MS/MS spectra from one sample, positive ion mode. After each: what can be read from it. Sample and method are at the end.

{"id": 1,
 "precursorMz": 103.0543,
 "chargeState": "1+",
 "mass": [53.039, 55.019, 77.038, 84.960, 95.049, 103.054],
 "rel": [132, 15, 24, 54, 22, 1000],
 "annotation": ["C4H5+", "", "C6H5+", "", "", "C8H7+ (precursor)"]}
-> Composition C8H7+; not identified further. May be an in-source fragment. Confidence 0.90. Retention 3.4 min. Collision energy 32.

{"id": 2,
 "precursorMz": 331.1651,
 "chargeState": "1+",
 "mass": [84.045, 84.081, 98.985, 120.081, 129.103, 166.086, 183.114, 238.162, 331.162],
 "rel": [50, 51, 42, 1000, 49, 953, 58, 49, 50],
 "annotation": ["C4H6NO+", "C5H10N+", "", "C8H10N+", "C6H13N2O+", "C9H12NO2+", "C9H15N2O2+", "", ""]}
-> Composition C18H23N2O4+; not identified further. Likely class: Carboxylic acids and derivatives. Confidence 1.00. Retention 3.4 min. Collision energy 32.

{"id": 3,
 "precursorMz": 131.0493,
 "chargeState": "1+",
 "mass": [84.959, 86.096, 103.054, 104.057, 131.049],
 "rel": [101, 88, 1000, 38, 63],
 "annotation": ["", "", "C8H7+", "", "C9H7O+ (precursor)"]}
-> Composition C9H7O+; not identified further. Confidence 1.00. Retention 3.4 min. Collision energy 32.
Structure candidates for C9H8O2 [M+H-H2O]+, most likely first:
- Cinnamic acid, O=C(O)C=Cc1ccccc1, p=0.30
- other, p=0.70

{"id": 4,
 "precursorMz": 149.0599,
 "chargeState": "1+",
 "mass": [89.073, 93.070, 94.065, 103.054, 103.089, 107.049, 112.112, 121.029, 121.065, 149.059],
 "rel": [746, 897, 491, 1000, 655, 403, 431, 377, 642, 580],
 "annotation": ["", "C7H9+", "", "C8H7+", "", "C7H7O+", "", "C7H5O2+", "C8H9O+", "C9H9O2+ (precursor)"]}
-> Composition C9H9O2+; not identified further. Confidence 0.99. Retention 3.4 min. Collision energy 32.

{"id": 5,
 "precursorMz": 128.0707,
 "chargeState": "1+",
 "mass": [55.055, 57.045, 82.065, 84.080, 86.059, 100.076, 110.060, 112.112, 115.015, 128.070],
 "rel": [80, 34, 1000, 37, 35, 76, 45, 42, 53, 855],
 "annotation": ["C4H7+", "", "C5H8N+", "", "", "C5H10NO+", "C6H8NO+", "", "", "C6H10NO2+ (precursor)"]}
-> Composition C6H10NO2+; not identified further. Likely class: Carboxylic acids and derivatives. Confidence 0.99. Retention 3.4 min. Collision energy 32.
Structure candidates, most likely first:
- 2,3,4,5-tetrahydropyridine-2-carboxylic acid, O=C(O)C1CCCC=N1 as [M+H]+, p=0.12
- O=C(O)C1CCC(O)CN1 as [M+H-H2O]+, p=0.06
- Allysine, NC(CCCC=O)C(=O)O as [M+H-H2O]+, p=0.04
- other, p=0.78

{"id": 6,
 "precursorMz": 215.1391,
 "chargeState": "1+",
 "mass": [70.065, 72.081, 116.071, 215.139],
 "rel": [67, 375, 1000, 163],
 "annotation": ["C4H8N+ pyrrolinium (proline/pyrrolidine immonium)", "C4H10N+ valine immonium", "C5H10NO2+ (*N1CCCC1C(=O)O)", "C10H19N2O3+ (precursor)"]}
-> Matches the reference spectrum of Valylproline. Formula C10H18N2O3, ion [M+H]+, structure CC(C)C(N)C(=O)N1CCCC1C(=O)O. Class: Organic acids and derivatives > Carboxylic acids and derivatives. Retention 3.4 min. Collision energy 32.

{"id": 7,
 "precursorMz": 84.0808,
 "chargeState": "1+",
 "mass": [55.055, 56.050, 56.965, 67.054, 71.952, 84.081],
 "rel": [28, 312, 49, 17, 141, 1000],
 "annotation": ["C4H7+", "C3H6N+", "", "C5H7+", "", "C5H10N+ (precursor)"]}
-> Composition C5H10N+; not identified further. May be an in-source fragment. Confidence 1.00. Retention 3.4 min. Collision energy 32.

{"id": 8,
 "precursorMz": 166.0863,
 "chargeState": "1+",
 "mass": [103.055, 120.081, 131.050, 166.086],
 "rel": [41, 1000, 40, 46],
 "annotation": ["C8H7+", "C8H10N+", "C9H7O+", "C9H12NO2+ (precursor)"]}
-> C9H11NO2, seen as [M+H]+. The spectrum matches Phenylalanine, NC(Cc1ccccc1)C(=O)O (MSI level 2). (Organic acids and derivatives / Carboxylic acids and derivatives). Retention 3.4 min. Collision energy 32.

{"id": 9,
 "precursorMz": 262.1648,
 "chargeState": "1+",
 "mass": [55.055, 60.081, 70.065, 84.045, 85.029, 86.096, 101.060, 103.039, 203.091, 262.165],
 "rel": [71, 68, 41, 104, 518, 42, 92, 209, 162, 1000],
 "annotation": ["C4H7+", "C3H10N+", "C4H8N+", "C4H6NO+", "C4H5O2+", "C5H12N+", "C5H9O2+", "C4H7O3+", "C9H15O5+", "C12H24NO5+ (precursor)"]}
-> Fragments are those of a acylcarnitine. Mass fits CAR 5:0;O, C12H23NO5, as [M+H]+. Retention 3.4 min. Collision energy 32.

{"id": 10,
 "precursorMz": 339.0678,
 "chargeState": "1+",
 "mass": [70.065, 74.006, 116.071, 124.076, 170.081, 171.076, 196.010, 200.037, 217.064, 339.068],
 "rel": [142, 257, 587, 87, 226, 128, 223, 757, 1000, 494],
 "annotation": ["C4H8N+", "C2H4NS+", "C5H10NO2+", "C7H10NO+", "C8H12NO3+", "C7H11N2O3+", "C5H10NO3S2+", "C8H10NO3S+", "C8H13N2O3S+", "C11H19N2O6S2+ (precursor)"]}
-> Likely formula C11H18N2O6S2 ([M+H]+, ion C11H19N2O6S2+). Likely class: Carboxylic acids and derivatives. Confidence 0.99. Retention 3.4 min. Collision energy 32.
Structure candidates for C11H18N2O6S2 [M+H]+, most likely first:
- NC(CSSCC(O)C(=O)O)C(=O)N1CCCC1C(=O)O (in silico), p=0.16
- other, p=0.84

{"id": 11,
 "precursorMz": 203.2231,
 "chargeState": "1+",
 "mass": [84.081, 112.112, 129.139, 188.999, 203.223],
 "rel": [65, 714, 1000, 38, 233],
 "annotation": ["C5H10N+", "", "C7H17N2+ (*CCCCNCCCN)", "", "C10H27N4+ (precursor)"]}
-> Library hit: Spermine; C10H26N4; [M+H]+; NCCCNCCCCNCCCN. Regioisomers cannot be ruled out by MS2. Belongs to Organic nitrogen compounds / Organonitrogen compounds. Retention 3.5 min. Collision energy 32.

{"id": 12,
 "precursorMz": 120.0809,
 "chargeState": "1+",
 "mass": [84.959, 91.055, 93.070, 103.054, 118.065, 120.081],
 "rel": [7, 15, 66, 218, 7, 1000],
 "annotation": ["", "C7H7+", "C7H9+", "C8H7+", "", "C8H10N+ (precursor)"]}
-> Composition C8H10N+; not identified further. May be an in-source fragment. Confidence 1.00. Retention 3.5 min. Collision energy 32.

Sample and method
Sample origin: Homo sapiens
Acquired on: Thermo Q Exactive HF-X Orbitrap
Sample metadata: birth outcome: Live birth; clinical group: low semen quality; material: seminal plasma; seminal quality: LSQ; chromatography: Reversed phase; Acquity UPLC HSS T3 C18 (100 x 2.1mm, 1.8um)
Project: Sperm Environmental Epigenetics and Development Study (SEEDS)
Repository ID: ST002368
